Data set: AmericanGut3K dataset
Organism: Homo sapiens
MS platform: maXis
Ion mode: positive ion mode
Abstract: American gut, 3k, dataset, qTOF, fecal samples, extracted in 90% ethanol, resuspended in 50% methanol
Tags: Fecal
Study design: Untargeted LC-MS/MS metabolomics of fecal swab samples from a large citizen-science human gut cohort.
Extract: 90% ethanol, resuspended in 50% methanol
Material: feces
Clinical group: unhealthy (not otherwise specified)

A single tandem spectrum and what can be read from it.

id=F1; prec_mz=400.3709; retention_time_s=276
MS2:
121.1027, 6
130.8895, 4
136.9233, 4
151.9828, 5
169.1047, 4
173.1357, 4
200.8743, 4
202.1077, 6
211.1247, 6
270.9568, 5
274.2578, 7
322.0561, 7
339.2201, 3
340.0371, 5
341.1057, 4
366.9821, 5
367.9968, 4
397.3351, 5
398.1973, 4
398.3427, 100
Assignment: Not annotated.
